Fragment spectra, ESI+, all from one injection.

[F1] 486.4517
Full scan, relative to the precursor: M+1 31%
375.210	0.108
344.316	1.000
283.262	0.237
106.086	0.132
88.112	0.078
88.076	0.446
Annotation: Ion formula probably C29H60NO4+. Retention 388 s. CE 30.
Assigned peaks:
m/z 88.076 C4H10NO+
m/z 88.112 C5H14N+
m/z 106.086 C4H12NO2+
m/z 283.262 C18H35O2+
m/z 344.316 C20H42NO3+

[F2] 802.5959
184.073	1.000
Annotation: [M+H]+ of PC 36:2;O, C44H84NO9P. Retention 391 s. CE 30.
Assigned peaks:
m/z 184.073 C5H15NO4P+

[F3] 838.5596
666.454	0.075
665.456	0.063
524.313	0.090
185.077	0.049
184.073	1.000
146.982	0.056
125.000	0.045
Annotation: The ion is C46H81NO10P+. Likely class: Glycerophospholipids. Retention 392 s. CE 30.
Assigned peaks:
m/z 125.000 C2H6O4P+
m/z 184.073 C5H15NO4P+
m/z 524.313 C28H47NO6P+

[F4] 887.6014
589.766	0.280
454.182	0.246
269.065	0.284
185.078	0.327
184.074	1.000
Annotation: Unknown. Retention 392 s. CE 30.

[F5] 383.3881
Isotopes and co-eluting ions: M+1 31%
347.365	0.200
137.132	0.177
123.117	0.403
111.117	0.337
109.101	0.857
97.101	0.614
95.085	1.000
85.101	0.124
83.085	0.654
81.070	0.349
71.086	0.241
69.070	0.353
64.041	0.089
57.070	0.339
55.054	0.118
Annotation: Ion C25H51O2+, likely [M+H]+ of C25H50O2; structure open. Retention 393 s. CE 30.
Assigned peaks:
m/z 55.054 C4H7+
m/z 57.070 C4H9+
m/z 69.070 C5H9+
m/z 71.086 C5H11+
m/z 81.070 C6H9+
m/z 83.085 C6H11+
m/z 85.101 C6H13+
m/z 95.085 C7H11+
m/z 97.101 C7H13+
m/z 109.101 C8H13+
m/z 111.117 C8H15+
m/z 123.117 C9H15+
m/z 137.132 C10H17+

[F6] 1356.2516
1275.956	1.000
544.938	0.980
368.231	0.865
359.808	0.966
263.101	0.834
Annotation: Unknown. Retention 396 s. CE 30.

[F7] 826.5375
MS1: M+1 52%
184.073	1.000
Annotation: [M+H]+ of PC 40:10, C48H76NO8P. Retention 396 s. CE 30.
Assigned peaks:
m/z 184.073 C5H15NO4P+

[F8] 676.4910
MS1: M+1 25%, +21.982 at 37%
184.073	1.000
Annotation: [M+H]+ of PC 28:1, C36H70NO8P (rule-based lipid annotation). Retention 401 s. CE 30.
Assigned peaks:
m/z 184.073 C5H15NO4P+

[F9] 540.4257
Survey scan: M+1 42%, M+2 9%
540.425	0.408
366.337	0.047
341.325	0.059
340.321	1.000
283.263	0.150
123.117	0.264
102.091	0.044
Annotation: The ion is C31H58NO6+. Likely class: Fatty Acyls. Retention 404 s. CE 30.
Assigned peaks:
m/z 102.091 C5H12NO+
m/z 123.117 C9H15+
m/z 283.263 C18H35O2+
m/z 340.321 C21H42NO2+
m/z 366.337 C23H44NO2+
m/z 540.425 precursor

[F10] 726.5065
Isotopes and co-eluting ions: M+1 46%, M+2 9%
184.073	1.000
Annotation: Ion C40H73NO8P+, likely [M+H]+ of C40H72NO8P; structure open. Likely class: Glycerophospholipids. Retention 406 s. CE 30.
Assigned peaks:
m/z 184.073 C5H15NO4P+

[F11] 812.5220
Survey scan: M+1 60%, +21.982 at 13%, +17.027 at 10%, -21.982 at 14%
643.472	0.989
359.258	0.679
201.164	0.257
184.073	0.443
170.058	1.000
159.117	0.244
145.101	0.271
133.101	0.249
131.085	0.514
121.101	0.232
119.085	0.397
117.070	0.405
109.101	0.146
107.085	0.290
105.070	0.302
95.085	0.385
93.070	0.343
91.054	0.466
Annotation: Ion C47H75NO8P+, likely [M+H]+ of C47H74NO8P; structure open. Likely class: Glycerophospholipids. Retention 410 s. CE 30.
Assigned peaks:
m/z 91.054 C7H7+
m/z 93.070 C7H9+
m/z 95.085 C7H11+
m/z 105.070 C8H9+
m/z 107.085 C8H11+
m/z 109.101 C8H13+
m/z 117.070 C9H9+
m/z 119.085 C9H11+
m/z 121.101 C9H13+
m/z 131.085 C10H11+
m/z 133.101 C10H13+
m/z 145.101 C11H13+
m/z 159.117 C12H15+
m/z 170.058 C4H13NO4P+
m/z 184.073 C5H15NO4P+
m/z 201.164 C15H21+
m/z 359.258 C23H35O3+
m/z 643.472 C43H63O4+
Structure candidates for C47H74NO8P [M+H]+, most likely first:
CCC=CCC=CCC=CCC=CCC=CCCCC(=O)OCC(COP(=O)(O)OCCN(C)C)OC(=O)CCCC=CCC=CCC=CCC=CCC=CCC: 43%
something else: 57%

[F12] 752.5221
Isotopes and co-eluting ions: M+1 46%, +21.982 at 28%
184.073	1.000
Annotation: Ion C42H75NO8P+, likely [M+H]+ of C42H74NO8P; structure open. Likely class: Glycerophospholipids. Retention 413 s. CE 30.
Assigned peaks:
m/z 184.073 C5H15NO4P+

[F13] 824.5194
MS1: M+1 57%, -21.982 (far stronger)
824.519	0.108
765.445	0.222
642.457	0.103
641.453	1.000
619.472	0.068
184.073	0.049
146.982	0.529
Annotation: Ion C46H76NNaO8P+, likely [M+Na]+ of C46H76NO8P; structure open. Likely class: Glycerophospholipids. Retention 421 s. CE 30.
Assigned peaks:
m/z 146.982 C2H5NaO4P+
m/z 619.472 C41H63O4+
m/z 765.445 C43H67NaO8P+
m/z 824.519 precursor

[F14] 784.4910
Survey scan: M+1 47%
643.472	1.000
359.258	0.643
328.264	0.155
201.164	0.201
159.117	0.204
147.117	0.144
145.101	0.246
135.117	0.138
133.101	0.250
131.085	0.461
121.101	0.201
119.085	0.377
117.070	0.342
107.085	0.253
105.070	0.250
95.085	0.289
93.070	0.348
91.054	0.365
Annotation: The ion is C45H71NO8P+. Likely class: Glycerophospholipids. Retention 421 s. CE 30.
Assigned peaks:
m/z 91.054 C7H7+
m/z 93.070 C7H9+
m/z 95.085 C7H11+
m/z 105.070 C8H9+
m/z 107.085 C8H11+
m/z 117.070 C9H9+
m/z 119.085 C9H11+
m/z 121.101 C9H13+
m/z 131.085 C10H11+
m/z 133.101 C10H13+
m/z 135.117 C10H15+
m/z 145.101 C11H13+
m/z 147.117 C11H15+
m/z 159.117 C12H15+
m/z 201.164 C15H21+
m/z 359.258 C23H35O3+
m/z 643.472 C43H63O4+

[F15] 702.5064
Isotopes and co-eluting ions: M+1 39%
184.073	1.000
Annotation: Ion C38H73NO8P+, likely [M+H]+ of C38H72NO8P; structure open. Likely class: Glycerophospholipids. Retention 424 s. CE 30.
Assigned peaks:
m/z 184.073 C5H15NO4P+

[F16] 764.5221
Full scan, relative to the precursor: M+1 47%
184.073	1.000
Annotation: Ion formula probably C43H75NO8P+. Retention 427 s. CE 30.
Assigned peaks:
m/z 184.073 C5H15NO4P+

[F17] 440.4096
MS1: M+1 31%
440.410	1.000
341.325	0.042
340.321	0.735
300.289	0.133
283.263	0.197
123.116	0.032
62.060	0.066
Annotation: Ion C27H54NO3+, likely [M+H]+ of C27H53NO3; structure open. Likely class: Fatty Acyls. Retention 427 s. CE 30.
Assigned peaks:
m/z 62.060 C2H8NO+
m/z 123.116 C9H15+
m/z 283.263 C18H35O2+
m/z 300.289 C18H38NO2+
m/z 340.321 C21H42NO2+
m/z 440.410 precursor
Structure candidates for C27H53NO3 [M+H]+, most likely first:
CCCCCCCCCCCCCCCC(=O)OCCN1C(C)(C)CC(O)CC1(C)C (in silico): 20%
something else: 80%

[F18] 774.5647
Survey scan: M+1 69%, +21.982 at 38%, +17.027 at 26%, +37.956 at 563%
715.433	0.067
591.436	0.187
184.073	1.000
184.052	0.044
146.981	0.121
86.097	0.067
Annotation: Ion C42H81NO9P+, likely [M+H]+ of C42H80NO9P; structure open. Likely class: Glycerophospholipids. Retention 429 s. CE 30.
Assigned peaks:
m/z 86.097 C5H12N+
m/z 184.073 C5H15NO4P+
m/z 591.436 C32H64O7P+

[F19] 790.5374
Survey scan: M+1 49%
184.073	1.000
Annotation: Ion formula probably C45H77NO8P+. Retention 430 s. CE 30.
Assigned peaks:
m/z 184.073 C5H15NO4P+

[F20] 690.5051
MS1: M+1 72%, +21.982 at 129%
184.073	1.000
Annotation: PC 29:1, C37H72NO8P, [M+H]+; phosphatidylcholine by its class-specific fragments. Sum composition; the individual chains are not resolved. Retention 434 s. CE 30.
Assigned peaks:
m/z 184.073 C5H15NO4P+

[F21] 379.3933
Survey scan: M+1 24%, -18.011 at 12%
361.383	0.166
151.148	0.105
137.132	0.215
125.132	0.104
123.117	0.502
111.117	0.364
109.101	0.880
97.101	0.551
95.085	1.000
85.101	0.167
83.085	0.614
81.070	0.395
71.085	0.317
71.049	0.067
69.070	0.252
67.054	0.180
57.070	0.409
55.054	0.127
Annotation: The ion is C26H51O+. Retention 437 s. CE 30.
Assigned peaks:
m/z 55.054 C4H7+
m/z 57.070 C4H9+
m/z 67.054 C5H7+
m/z 69.070 C5H9+
m/z 71.049 C4H7O+
m/z 71.085 C5H11+
m/z 81.070 C6H9+
m/z 83.085 C6H11+
m/z 85.101 C6H13+
m/z 95.085 C7H11+
m/z 97.101 C7H13+
m/z 109.101 C8H13+
m/z 111.117 C8H15+
m/z 123.117 C9H15+
m/z 125.132 C9H17+
m/z 137.132 C10H17+
m/z 151.148 C11H19+
m/z 361.383 C26H49+

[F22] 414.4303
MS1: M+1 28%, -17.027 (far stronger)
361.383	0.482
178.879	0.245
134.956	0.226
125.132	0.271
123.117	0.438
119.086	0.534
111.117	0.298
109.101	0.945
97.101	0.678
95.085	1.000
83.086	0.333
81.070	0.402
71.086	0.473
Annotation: The ion is C26H56NO2+. Retention 438 s. CE 30.
Assigned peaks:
m/z 71.086 C5H11+
m/z 81.070 C6H9+
m/z 83.086 C6H11+
m/z 95.085 C7H11+
m/z 97.101 C7H13+
m/z 109.101 C8H13+
m/z 111.117 C8H15+
m/z 123.117 C9H15+
m/z 125.132 C9H17+
m/z 361.383 C26H49+

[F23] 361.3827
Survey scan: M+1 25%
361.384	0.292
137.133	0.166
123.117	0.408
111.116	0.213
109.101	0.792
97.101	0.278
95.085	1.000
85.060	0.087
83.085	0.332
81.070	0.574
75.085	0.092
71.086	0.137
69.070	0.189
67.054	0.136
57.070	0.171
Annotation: The ion is C26H49+. Co-elutes with F21, which gives this ion as a fragment: possibly formed in the source. Retention 438 s. CE 30.
Assigned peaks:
m/z 57.070 C4H9+
m/z 67.054 C5H7+
m/z 69.070 C5H9+
m/z 71.086 C5H11+
m/z 81.070 C6H9+
m/z 83.085 C6H11+
m/z 95.085 C7H11+
m/z 97.101 C7H13+
m/z 109.101 C8H13+
m/z 111.116 C8H15+
m/z 123.117 C9H15+
m/z 137.133 C10H17+
m/z 361.384 precursor

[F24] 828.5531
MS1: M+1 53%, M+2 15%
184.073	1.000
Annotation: Ion C48H79NO8P+, likely [M+H]+ of C48H78NO8P; structure open. Likely class: Glycerophospholipids. Retention 439 s. CE 30.
Assigned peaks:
m/z 184.073 C5H15NO4P+

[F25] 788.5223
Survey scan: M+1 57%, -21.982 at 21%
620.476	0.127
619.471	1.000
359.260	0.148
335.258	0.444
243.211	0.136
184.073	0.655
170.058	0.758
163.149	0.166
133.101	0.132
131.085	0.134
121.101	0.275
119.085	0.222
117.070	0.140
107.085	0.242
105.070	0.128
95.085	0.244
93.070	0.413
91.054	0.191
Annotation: The ion is C45H75NO8P+. Likely class: Glycerophospholipids. Retention 439 s. CE 30.
Assigned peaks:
m/z 91.054 C7H7+
m/z 93.070 C7H9+
m/z 95.085 C7H11+
m/z 105.070 C8H9+
m/z 107.085 C8H11+
m/z 117.070 C9H9+
m/z 119.085 C9H11+
m/z 121.101 C9H13+
m/z 131.085 C10H11+
m/z 133.101 C10H13+
m/z 163.149 C12H19+
m/z 170.058 C4H13NO4P+
m/z 184.073 C5H15NO4P+
m/z 243.211 C18H27+
m/z 335.258 C21H35O3+
m/z 359.260 C26H33N+•
m/z 619.471 C41H63O4+

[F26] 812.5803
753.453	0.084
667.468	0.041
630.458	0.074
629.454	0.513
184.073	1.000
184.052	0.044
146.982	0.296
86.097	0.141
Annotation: Ion formula probably C45H83NO9P+. Retention 443 s. CE 30.
Assigned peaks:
m/z 86.097 C5H12N+
m/z 184.073 C5H15NO4P+
m/z 629.454 C35H66O7P+
m/z 667.468 C38H68O7P+

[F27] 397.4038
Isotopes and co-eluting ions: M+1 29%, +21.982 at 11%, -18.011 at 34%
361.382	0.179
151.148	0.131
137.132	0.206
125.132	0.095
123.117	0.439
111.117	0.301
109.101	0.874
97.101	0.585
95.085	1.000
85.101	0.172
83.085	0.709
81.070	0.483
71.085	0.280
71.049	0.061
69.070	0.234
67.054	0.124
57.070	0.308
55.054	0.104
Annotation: The ion is C26H53O2+. Likely class: Fatty Acyls. Retention 444 s. CE 30.
Assigned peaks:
m/z 55.054 C4H7+
m/z 57.070 C4H9+
m/z 67.054 C5H7+
m/z 69.070 C5H9+
m/z 71.049 C4H7O+
m/z 71.085 C5H11+
m/z 81.070 C6H9+
m/z 83.085 C6H11+
m/z 85.101 C6H13+
m/z 95.085 C7H11+
m/z 97.101 C7H13+
m/z 109.101 C8H13+
m/z 111.117 C8H15+
m/z 123.117 C9H15+
m/z 125.132 C9H17+
m/z 137.132 C10H17+
m/z 151.148 C11H19+
m/z 361.382 C26H49+

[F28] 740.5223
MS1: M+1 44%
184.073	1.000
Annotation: Ion formula probably C41H75NO8P+. Retention 447 s. CE 30.
Assigned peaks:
m/z 184.073 C5H15NO4P+

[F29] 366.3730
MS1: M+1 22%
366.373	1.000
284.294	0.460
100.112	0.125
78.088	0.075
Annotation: The ion is C24H48NO+. Retention 447 s. CE 30.
Assigned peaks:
m/z 100.112 C6H14N+
m/z 284.294 C18H38NO+
m/z 366.373 precursor
Structure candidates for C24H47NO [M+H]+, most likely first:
N-cyclohexyloctadecanamide, CCCCCCCCCCCCCCCCCC(=O)NC1CCCCC1: 11%
N-(3-ethylcyclobutyl)octadecanamide, CCCCCCCCCCCCCCCCCC(=O)NC1CC(CC)C1: 5%
something else: 84%

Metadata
Source: Caenorhabditis elegans
MS platform: Thermo Orbitrap ID-X Tribrid
Sample: material: whole worms (day 1 adults); time: day 1 adult; method: positive mode lipidomics, C18; medium: NGM plates with OP50, 51 mM NaCl; genotype: wild type; sample source: C.Elegans tissue
Dataset: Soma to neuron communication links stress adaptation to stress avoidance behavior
